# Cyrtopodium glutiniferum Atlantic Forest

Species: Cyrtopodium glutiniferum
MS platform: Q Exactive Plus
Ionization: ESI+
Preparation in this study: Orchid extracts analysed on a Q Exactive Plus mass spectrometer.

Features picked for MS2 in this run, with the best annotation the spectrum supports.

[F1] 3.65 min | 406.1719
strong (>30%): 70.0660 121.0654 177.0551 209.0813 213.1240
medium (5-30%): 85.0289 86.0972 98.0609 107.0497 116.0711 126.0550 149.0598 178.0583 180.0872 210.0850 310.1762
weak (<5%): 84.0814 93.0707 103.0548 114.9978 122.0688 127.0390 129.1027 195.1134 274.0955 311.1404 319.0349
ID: The ion is C17H28NO10+. Estimated probability 1.00.
Assigned peaks: 85.0289 = C4H5O2+; 107.0497 = C7H7O+; 121.0654 = C8H9O+; 149.0598 = C9H9O2+; 177.0551 = C10H9O3+; 180.0872 = C6H14NO5+; 209.0813 = C11H13O4+

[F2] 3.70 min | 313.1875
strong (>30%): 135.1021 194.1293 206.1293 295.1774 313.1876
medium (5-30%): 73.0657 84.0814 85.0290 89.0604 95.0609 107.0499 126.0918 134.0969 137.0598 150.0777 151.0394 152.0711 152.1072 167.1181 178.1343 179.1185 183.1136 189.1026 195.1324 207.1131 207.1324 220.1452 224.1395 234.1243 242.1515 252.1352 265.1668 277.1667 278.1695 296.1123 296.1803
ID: Tentative composition C14H25N4O4+. Estimated probability 0.65.
Assigned peaks: 73.0657 = C4H9O+; 84.0814 = C5H10N+; 85.0290 = C4H5O2+; 95.0609 = C5H7N2+; 107.0499 = C7H7O+; 126.0918 = C7H12NO+; 134.0969 = C9H12N+; 135.1021 = C6H15O3+; 137.0598 = C8H9O2+; 150.0777 = C5H12NO4+; 151.0394 = C8H7O3+; 152.0711 = C8H10NO2+; 152.1072 = C9H14NO+; 167.1181 = C9H15N2O+; 178.1343 = C10H16N3+; 179.1185 = C10H15N2O+; 183.1136 = C9H15N2O2+; 189.1026 = C11H13N2O+; 194.1293 = C10H16N3O+; 206.1293 = C11H16N3O+; 207.1131 = C11H15N2O2+; 220.1452 = C12H18N3O+ (loss of C2H7NO3); 224.1395 = C11H18N3O2+ (loss of C3H7NO2); 234.1243 = C12H16N3O2+ (loss of C2H9NO2); 242.1515 = C11H20N3O3+ (loss of C3H5NO); 252.1352 = C12H18N3O3+ (loss of C2H7NO); 265.1668 = C13H21N4O2+ (loss of CH4O2); 277.1667 = C14H21N4O2+ (loss of 2 H2O); 295.1774 = C14H23N4O3+ (loss of H2O); 313.1876 = C14H25N4O4+ (precursor)

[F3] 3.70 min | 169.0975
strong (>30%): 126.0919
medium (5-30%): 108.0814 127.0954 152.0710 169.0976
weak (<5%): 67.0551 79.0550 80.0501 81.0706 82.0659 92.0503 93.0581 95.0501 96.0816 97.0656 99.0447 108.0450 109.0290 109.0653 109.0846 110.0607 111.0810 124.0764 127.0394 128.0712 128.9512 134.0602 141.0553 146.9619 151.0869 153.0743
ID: The ion is C8H13N2O2+. Estimated probability 1.00.
Assigned peaks: 67.0551 = C5H7+; 108.0814 = C7H10N+ (loss of CH3NO2); 126.0919 = C7H12NO+ (loss of HNCO); 151.0869 = C8H11N2O+ (loss of H2O); 152.0710 = C8H10NO2+ (loss of NH3); 169.0976 = C8H13N2O2+ (precursor)

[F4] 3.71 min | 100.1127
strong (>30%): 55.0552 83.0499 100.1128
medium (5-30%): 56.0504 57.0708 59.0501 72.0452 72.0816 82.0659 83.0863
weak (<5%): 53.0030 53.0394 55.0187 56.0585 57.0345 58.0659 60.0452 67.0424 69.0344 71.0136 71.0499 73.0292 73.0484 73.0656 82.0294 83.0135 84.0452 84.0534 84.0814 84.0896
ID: C6H14N+; most likely C6H13N as [M+H]+. No structure assigned. Estimated probability 0.96.
Assigned peaks: 55.0552 = C4H7+ (loss of C2H7N); 56.0504 = C3H6N+ (loss of C3H8); 57.0708 = C4H9+ (loss of C2H5N); 72.0816 = C4H10N+ (loss of C2H4); 83.0863 = C6H11+ (loss of NH3); 100.1128 = C6H14N+ (precursor)

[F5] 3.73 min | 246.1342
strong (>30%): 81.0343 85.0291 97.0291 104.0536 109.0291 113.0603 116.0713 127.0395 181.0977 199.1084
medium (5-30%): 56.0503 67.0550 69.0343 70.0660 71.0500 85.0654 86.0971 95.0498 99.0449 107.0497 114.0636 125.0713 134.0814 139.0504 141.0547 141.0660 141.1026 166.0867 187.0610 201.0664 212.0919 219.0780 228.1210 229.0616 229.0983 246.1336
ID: The ion is C11H20NO5+. This ion alone may not settle the call. Estimated probability 0.94.
Assigned peaks: 56.0503 = C3H6N+; 67.0550 = C5H7+; 69.0343 = C4H5O+; 70.0660 = C4H8N+; 71.0500 = C4H7O+; 81.0343 = C5H5O+; 85.0291 = C4H5O2+; 85.0654 = C5H9O+; 86.0971 = C5H12N+; 95.0498 = C6H7O+; 97.0291 = C5H5O2+; 99.0449 = C5H7O2+; 107.0497 = C7H7O+; 109.0291 = C6H5O2+; 113.0603 = C6H9O2+; 116.0713 = C5H10NO2+; 127.0395 = C6H7O3+; 134.0814 = C5H12NO3+; 141.0547 = C7H9O3+; 166.0867 = C9H12NO2+ (loss of C2H8O3); 187.0610 = C8H11O5+ (loss of C3H9N); 212.0919 = C10H14NO4+ (loss of CH6O); 246.1336 = C11H20NO5+ (precursor)

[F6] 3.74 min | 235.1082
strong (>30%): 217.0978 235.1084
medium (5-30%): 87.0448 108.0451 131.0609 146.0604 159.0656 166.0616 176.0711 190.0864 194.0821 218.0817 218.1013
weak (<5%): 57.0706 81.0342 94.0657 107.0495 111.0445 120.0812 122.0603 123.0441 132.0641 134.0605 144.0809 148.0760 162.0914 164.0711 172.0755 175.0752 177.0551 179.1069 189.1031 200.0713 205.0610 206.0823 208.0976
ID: The ion is C12H15N2O3+. Estimated probability 0.98.
Assigned peaks: 81.0342 = C5H5O+; 87.0448 = C4H7O2+; 107.0495 = C7H7O+; 108.0451 = C6H6NO+; 131.0609 = C8H7N2+; 146.0604 = C9H8NO+ (loss of C3H7NO2); 176.0711 = C10H10NO2+ (loss of C2H5NO); 190.0864 = C11H12NO2+ (loss of CH3NO); 194.0821 = C10H12NO3+ (loss of C2H3N); 217.0978 = C12H13N2O2+ (loss of H2O); 218.0817 = C12H12NO3+ (loss of NH3); 235.1084 = C12H15N2O3+ (precursor)

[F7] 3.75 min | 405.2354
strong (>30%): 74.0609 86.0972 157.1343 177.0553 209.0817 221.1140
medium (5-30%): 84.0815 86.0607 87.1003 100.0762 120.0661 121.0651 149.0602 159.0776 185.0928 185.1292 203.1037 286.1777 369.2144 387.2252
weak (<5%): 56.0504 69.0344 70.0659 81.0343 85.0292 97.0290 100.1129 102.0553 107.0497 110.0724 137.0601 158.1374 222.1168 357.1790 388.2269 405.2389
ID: C17H33N4O7+; most likely C17H32N4O7 as [M+H]+. No structure assigned. Estimated probability 1.00.
Assigned peaks: 56.0504 = C3H6N+; 70.0659 = C4H8N+; 74.0609 = C3H8NO+; 84.0815 = C5H10N+; 86.0607 = C4H8NO+; 86.0972 = C5H12N+; 100.0762 = C5H10NO+; 107.0497 = C7H7O+; 120.0661 = C4H10NO3+; 121.0651 = C8H9O+; 149.0602 = C9H9O2+; 157.1343 = C8H17N2O+; 159.0776 = C6H11N2O3+; 177.0553 = C10H9O3+; 185.0928 = C8H13N2O3+; 185.1292 = C9H17N2O2+; 203.1037 = C8H15N2O4+; 209.0817 = C11H13O4+; 221.1140 = C8H17N2O5+; 286.1777 = C13H24N3O4+; 369.2144 = C17H29N4O5+ (loss of 2 H2O); 387.2252 = C17H31N4O6+ (loss of H2O); 405.2389 = C17H33N4O7+ (precursor)

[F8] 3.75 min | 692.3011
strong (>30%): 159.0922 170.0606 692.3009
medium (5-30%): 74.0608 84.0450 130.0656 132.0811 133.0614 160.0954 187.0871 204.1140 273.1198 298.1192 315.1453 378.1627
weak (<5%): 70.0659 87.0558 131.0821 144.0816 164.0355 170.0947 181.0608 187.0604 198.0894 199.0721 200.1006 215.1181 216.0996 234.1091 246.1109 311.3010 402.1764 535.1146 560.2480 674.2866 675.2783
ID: C29H42N9O11+; most likely C29H41N9O11 as [M+H]+. No structure assigned. Estimated probability 0.99.
Assigned peaks: 74.0608 = C3H8NO+; 84.0450 = C4H6NO+; 130.0656 = C9H8N+; 132.0811 = C9H10N+; 133.0614 = C4H9N2O3+; 159.0922 = C10H11N2+; 170.0606 = C11H8NO+; 181.0608 = C8H9N2O3+; 187.0871 = C11H11N2O+; 199.0721 = C8H11N2O4+; 204.1140 = C11H14N3O+; 315.1453 = C15H23O7+; 378.1627 = C25H20N3O+; 675.2783 = C29H39N8O11+ (loss of NH3); 692.3009 = C29H42N9O11+ (precursor)

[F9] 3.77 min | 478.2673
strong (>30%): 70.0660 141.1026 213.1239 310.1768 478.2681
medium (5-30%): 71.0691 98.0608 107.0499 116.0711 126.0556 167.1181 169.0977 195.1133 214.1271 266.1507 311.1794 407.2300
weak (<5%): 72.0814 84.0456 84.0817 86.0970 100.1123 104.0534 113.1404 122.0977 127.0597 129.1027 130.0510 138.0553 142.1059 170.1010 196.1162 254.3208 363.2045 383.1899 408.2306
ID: C23H36N5O6+; most likely C23H35N5O6 as [M+H]+. No structure assigned. Estimated probability 1.00.
Assigned peaks: 70.0660 = C4H8N+; 98.0608 = C5H8NO+; 107.0499 = C7H7O+; 116.0711 = C5H10NO2+; 126.0556 = C6H8NO2+; 129.1027 = C6H13N2O+; 141.1026 = C7H13N2O+; 167.1181 = C9H15N2O+; 169.0977 = C8H13N2O2+; 195.1133 = C10H15N2O2+; 213.1239 = C10H17N2O3+; 266.1507 = C13H20N3O3+; 310.1768 = C15H24N3O4+; 407.2300 = C20H31N4O5+ (loss of C3H5NO); 478.2681 = C23H36N5O6+ (precursor)
Structure candidates for C23H35N5O6 [M+H]+, most likely first: CC(N)C(=O)N1CCCC1C(=O)N1CCCC1C(=O)N1CCCC1C(=O)N1CCCC1C(=O)O, p=0.52; none of these, p=0.48

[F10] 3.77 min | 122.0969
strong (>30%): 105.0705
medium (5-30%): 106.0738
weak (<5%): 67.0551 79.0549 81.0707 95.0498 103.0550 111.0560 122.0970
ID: The ion is C8H12N+. Likely class: Benzene and substituted derivatives. Estimated probability 1.00.
Assigned peaks: 105.0705 = C8H9+ (loss of NH3); 122.0970 = C8H12N+ (precursor)

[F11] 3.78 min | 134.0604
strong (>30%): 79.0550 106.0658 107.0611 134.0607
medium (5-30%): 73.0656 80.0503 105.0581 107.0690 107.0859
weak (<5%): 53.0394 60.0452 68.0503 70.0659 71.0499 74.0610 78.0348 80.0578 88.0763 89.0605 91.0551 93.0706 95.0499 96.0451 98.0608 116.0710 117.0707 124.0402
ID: The ion is C8H8NO+. Estimated probability 1.00.
Assigned peaks: 79.0550 = C6H7+ (loss of C2HNO); 80.0503 = C5H6N+ (loss of C3H2O); 105.0581 = C7H7N+•; 106.0658 = C7H8N+ (loss of CO); 134.0607 = C8H8NO+ (precursor)

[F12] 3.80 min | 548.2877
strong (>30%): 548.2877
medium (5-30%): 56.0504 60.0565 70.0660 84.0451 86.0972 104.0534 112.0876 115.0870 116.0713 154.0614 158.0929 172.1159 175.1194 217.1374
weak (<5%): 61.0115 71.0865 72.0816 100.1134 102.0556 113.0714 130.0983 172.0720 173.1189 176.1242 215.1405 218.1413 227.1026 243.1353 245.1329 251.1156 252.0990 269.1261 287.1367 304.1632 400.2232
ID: C22H42N7O7S+; most likely C22H41N7O7S as [M+H]+. No structure assigned. Likely class: Polypeptides. Estimated probability 0.99.
Assigned peaks: 56.0504 = C3H6N+; 61.0115 = C2H5S+; 70.0660 = C4H8N+; 71.0865 = C5H11+; 72.0816 = C4H10N+; 84.0451 = C4H6NO+; 86.0972 = C5H12N+; 100.1134 = C6H14N+; 102.0556 = C4H8NO2+; 104.0534 = C4H10NS+; 112.0876 = C5H10N3+; 113.0714 = C5H9N2O+; 115.0870 = C5H11N2O+; 116.0713 = C5H10NO2+; 130.0983 = C5H12N3O+; 154.0614 = C6H8N3O2+; 158.0929 = C6H12N3O2+; 172.0720 = C6H10N3O3+; 172.1159 = C9H18NS+; 175.1194 = C6H15N4O2+; 215.1405 = C10H19N2O3+; 217.1374 = C10H21N2OS+; 227.1026 = C8H13N5O3+•; 243.1353 = C11H19N2O4+; 251.1156 = C11H15N4O3+; 252.0990 = C11H14N3O4+; 269.1261 = C11H17N4O4+; 287.1367 = C11H19N4O5+; 548.2877 = C22H42N7O7S+ (precursor)

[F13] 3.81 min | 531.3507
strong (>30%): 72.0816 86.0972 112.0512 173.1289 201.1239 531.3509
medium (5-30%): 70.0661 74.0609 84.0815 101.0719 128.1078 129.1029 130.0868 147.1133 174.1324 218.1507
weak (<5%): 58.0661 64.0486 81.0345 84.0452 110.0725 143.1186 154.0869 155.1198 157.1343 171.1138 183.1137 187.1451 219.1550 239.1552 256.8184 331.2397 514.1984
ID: C24H47N6O7+; most likely C24H46N6O7 as [M+H]+. No structure assigned. Estimated probability 0.99.
Assigned peaks: 70.0661 = C4H8N+; 72.0816 = C4H10N+; 74.0609 = C3H8NO+; 84.0815 = C5H10N+; 86.0972 = C5H12N+; 101.0719 = C4H9N2O+; 112.0512 = C4H6N3O+; 128.1078 = C7H14NO+; 129.1029 = C6H13N2O+; 130.0868 = C6H12NO2+; 147.1133 = C6H15N2O2+; 171.1138 = C8H15N2O2+; 173.1289 = C8H17N2O2+; 187.1451 = C9H19N2O2+; 201.1239 = C9H17N2O3+; 218.1507 = C9H20N3O3+; 531.3509 = C24H47N6O7+ (precursor)

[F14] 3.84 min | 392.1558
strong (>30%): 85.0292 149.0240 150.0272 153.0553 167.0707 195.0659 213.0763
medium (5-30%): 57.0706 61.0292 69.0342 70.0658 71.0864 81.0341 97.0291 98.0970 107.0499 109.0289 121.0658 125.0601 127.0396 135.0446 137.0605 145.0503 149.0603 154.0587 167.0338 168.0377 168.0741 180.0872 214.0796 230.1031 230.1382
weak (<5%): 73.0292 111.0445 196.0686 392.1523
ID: The ion is C16H26NO10+. Estimated probability 1.00.
Assigned peaks: 57.0706 = C4H9+; 61.0292 = C2H5O2+; 69.0342 = C4H5O+; 71.0864 = C5H11+; 81.0341 = C5H5O+; 85.0292 = C4H5O2+; 97.0291 = C5H5O2+; 107.0499 = C7H7O+; 109.0289 = C6H5O2+; 121.0658 = C8H9O+; 125.0601 = C7H9O2+; 127.0396 = C6H7O3+; 135.0446 = C8H7O2+; 137.0605 = C8H9O2+; 145.0503 = C6H9O4+; 149.0240 = C8H5O3+; 149.0603 = C9H9O2+; 153.0553 = C8H9O3+; 167.0338 = C8H7O4+; 167.0707 = C9H11O3+; 180.0872 = C6H14NO5+; 195.0659 = C10H11O4+; 213.0763 = C10H13O5+; 230.1031 = C10H16NO5+

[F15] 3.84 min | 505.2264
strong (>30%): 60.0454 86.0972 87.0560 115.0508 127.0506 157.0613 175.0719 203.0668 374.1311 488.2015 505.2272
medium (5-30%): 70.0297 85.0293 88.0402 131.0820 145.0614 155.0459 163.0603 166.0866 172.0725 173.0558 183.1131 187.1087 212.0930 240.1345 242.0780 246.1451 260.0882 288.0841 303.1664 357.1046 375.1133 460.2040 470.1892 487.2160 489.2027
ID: C19H33N6O10+; most likely C19H32N6O10 as [M+H]+. No structure assigned. Likely class: Polypeptides. Estimated probability 1.00.
Assigned peaks: 60.0454 = C2H6NO+; 70.0297 = C3H4NO+; 85.0293 = C4H5O2+; 86.0972 = C5H12N+; 87.0560 = C3H7N2O+; 88.0402 = C3H6NO2+; 115.0508 = C4H7N2O2+; 127.0506 = C5H7N2O2+; 131.0820 = C5H11N2O2+; 145.0614 = C5H9N2O3+; 155.0459 = C6H7N2O3+; 157.0613 = C6H9N2O3+; 163.0603 = C6H11O5+; 166.0866 = C9H12NO2+; 172.0725 = C6H10N3O3+; 173.0558 = C6H9N2O4+; 175.0719 = C6H11N2O4+; 183.1131 = C9H15N2O2+; 187.1087 = C8H15N2O3+; 203.0668 = C7H11N2O5+; 212.0930 = C10H14NO4+; 240.1345 = C9H16N6O2+•; 242.0780 = C9H12N3O5+; 260.0882 = C9H14N3O6+; 288.0841 = C10H14N3O7+; 470.1892 = C19H28N5O9+ (loss of H2O + NH3); 487.2160 = C19H31N6O9+ (loss of H2O); 488.2015 = C19H30N5O10+ (loss of NH3); 505.2272 = C19H33N6O10+ (precursor)

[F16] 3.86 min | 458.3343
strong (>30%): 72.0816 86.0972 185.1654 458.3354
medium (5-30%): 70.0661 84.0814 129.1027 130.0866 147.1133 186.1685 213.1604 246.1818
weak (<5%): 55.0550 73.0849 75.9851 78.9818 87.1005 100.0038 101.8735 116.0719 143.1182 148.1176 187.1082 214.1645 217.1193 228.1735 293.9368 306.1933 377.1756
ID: The ion is C22H44N5O5+. Estimated probability 1.00.
Assigned peaks: 70.0661 = C4H8N+; 72.0816 = C4H10N+; 84.0814 = C5H10N+; 86.0972 = C5H12N+; 129.1027 = C6H13N2O+; 130.0866 = C6H12NO2+; 147.1133 = C6H15N2O2+; 185.1654 = C10H21N2O+; 187.1082 = C8H15N2O3+; 213.1604 = C11H21N2O2+; 246.1818 = C11H24N3O3+; 458.3354 = C22H44N5O5+ (precursor)

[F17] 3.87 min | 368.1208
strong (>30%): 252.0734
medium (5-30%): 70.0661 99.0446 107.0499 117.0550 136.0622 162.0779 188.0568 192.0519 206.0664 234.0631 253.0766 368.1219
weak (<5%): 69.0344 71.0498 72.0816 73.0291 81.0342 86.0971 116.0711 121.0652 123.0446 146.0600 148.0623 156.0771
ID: C14H18N5O7+; most likely C14H17N5O7 as [M+H]+. No structure assigned. Likely class: Purine nucleosides. Estimated probability 0.99.
Assigned peaks: 70.0661 = C4H8N+; 99.0446 = C5H7O2+; 107.0499 = C7H7O+; 117.0550 = C5H9O3+; 136.0622 = C5H6N5+; 206.0664 = C7H12NO6+; 234.0631 = C9H8N5O3+; 252.0734 = C9H10N5O4+; 368.1219 = C14H18N5O7+ (precursor)
Structure candidates for C14H17N5O7 [M+H]+, most likely first: O=C(O)CC(Nc1ncnc2c1ncn2C1CC(O)C(CO)O1)C(=O)O (in silico), p=0.21; none of these, p=0.79

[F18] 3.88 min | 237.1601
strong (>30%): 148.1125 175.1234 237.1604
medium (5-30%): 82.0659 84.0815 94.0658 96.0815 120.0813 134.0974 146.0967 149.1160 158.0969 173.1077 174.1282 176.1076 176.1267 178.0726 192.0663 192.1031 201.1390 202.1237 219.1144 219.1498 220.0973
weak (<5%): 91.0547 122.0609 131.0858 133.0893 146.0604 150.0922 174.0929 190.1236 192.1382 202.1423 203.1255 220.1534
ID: Tentative composition C13H21N2O2+. Estimated probability 0.79.
Assigned peaks: 82.0659 = C5H8N+; 84.0815 = C5H10N+; 94.0658 = C6H8N+; 96.0815 = C6H10N+; 120.0813 = C8H10N+; 134.0974 = C9H12N+; 146.0967 = C10H12N+ (loss of C3H9NO2); 148.1125 = C10H14N+ (loss of C3H7NO2); 150.0922 = C9H12NO+ (loss of C4H9NO); 158.0969 = C11H12N+ (loss of C2H9NO2); 173.1077 = C11H13N2+ (loss of C2H8O2); 174.1282 = C12H16N+ (loss of CH5NO2); 175.1234 = C11H15N2+ (loss of C2H6O2); 176.1076 = C11H14NO+ (loss of C2H7NO); 192.1031 = C11H14NO2+ (loss of C2H7N); 201.1390 = C13H17N2+ (loss of 2 H2O); 202.1237 = C13H16NO+ (loss of H2O + NH3); 219.1498 = C13H19N2O+ (loss of H2O); 237.1604 = C13H21N2O2+ (precursor)
Structure candidates for C13H20N2O2 [M+H]+, most likely first: NCCCCCNC(=O)C(O)c1ccccc1 (in silico), p=0.10; none of these, p=0.90
